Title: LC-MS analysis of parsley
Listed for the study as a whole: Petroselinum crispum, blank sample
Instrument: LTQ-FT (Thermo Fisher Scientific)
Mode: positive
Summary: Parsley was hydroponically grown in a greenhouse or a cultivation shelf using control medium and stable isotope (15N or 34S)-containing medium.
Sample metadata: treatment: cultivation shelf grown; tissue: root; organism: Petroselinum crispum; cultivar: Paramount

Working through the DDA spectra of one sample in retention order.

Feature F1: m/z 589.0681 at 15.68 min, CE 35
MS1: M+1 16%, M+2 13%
{"peak_list": [[277.0572, 81], [307.0610, 244], [319.0973, 51], [337.0320, 46], [367.0383, 241], [373.0327, 41], [391.0379, 157], [396.2557, 50], [397.0782, 231], [408.4887, 59], [409.1914, 567, "C20H22FN8O+"], [427.0524, 1000, "C18H21BrKN4O+"], [544.2040, 50], [571.0594, 66, "C22H20BrF3KN8+ (H2O lost)"]]}
Interpretation: Level 4: C22H22BrF3N8O | [M+K]+.

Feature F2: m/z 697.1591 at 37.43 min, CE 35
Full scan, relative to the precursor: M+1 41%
{"peak_list": [[287.0498, 1000], [329.0542, 55], [395.1270, 14], [449.1081, 591, "C21H21O11+"], [499.2191, 11], [517.2174, 70], [535.0367, 190, "C22H15O16+"], [679.3521, 12]]}
Interpretation: C30H33O19+; most likely C30H32O19 as [M+H]+. No structure assigned. Class: Flavonoids. Confidence 0.93.
Chance of each structure: Kaempferol 3-(6''-malonylglucoside)-7-glucoside, O=C(O)CC(=O)OCC1OC(Oc2c(-c3ccc(O)cc3)oc3cc(OC4OC(CO)C(O)C(O)C4O)cc(O)c3c2=O)C(O)C(O)C1O as [M+H]+: 12% | O=C(O)CC(=O)OCC1OC(Oc2c(-c3ccc(OC4OC(CO)C(O)C(O)C4O)cc3)oc3cc(O)cc(O)c3c2=O)C(O)C(O)C1O as [M+H]+ (in silico): 8% | Cyanidin 3-(6''-malonylglucoside)-5-glucoside, O=C(O)CC(=O)OCC1OC(Oc2cc3c(OC4OC(CO)C(O)C(O)C4O)cc(O)cc3[o+]c2-c2ccc(O)c(O)c2)C(O)C(O)C1O as [M]+: 3% | none of these: 77%

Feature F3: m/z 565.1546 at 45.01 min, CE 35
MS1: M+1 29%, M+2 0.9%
{"peak_list": [[271.1223, 241], [403.1641, 46], [433.1135, 1000, "C21H21O10+"]]}
Interpretation: The ion is C26H29O14+. Class: Flavonoids. Confidence 0.91.

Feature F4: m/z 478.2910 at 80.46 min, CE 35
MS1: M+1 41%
{"peak_list": [[284.2823, 47], [300.2078, 105], [332.3303, 65], [337.2740, 1000, "C21H37O3+"], [346.1134, 75], [395.3947, 42], [404.4689, 106], [413.2409, 132], [413.8788, 109], [432.0984, 44], [440.3888, 89], [450.4672, 97], [460.3086, 689], [469.1975, 102]]}
Interpretation: Level 3: LPE 18:2 | C23H44NO7P | [M+H]+.

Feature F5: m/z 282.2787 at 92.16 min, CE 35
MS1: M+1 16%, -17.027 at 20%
{"peak_list": [[95.0312, 60], [123.1195, 40], [135.0914, 80], [137.1584, 41], [149.0468, 74], [156.1856, 56], [163.0782, 80], [165.0625, 39], [177.0690, 45], [184.2226, 56], [226.2458, 41], [247.2786, 765], [265.2538, 1000, "C18H33O+ (NH3 lost)"], [266.1453, 66]]}
Interpretation: The ion is C18H36NO+. Confidence 0.94.

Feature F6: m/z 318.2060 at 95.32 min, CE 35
{"peak_list": [[180.1021, 321, "C10H14NO2+"], [190.1313, 192], [202.0990, 58], [204.1151, 33], [206.1336, 130], [216.1522, 43], [230.2475, 34], [234.2360, 22], [244.2099, 36], [258.1730, 23], [264.2421, 118], [272.3087, 68], [274.2055, 29], [300.1972, 1000, "C19H26NO2+ (H2O lost)"]]}
Interpretation: The ion is C19H28NO3+. Confidence 0.95.
Chance of each structure for C19H27NO3 [M+H]+: CC12C=CC(=O)NC1CCC1C2CCC2(C)C(C(=O)O)CCC12: 11% | none of these: 89%
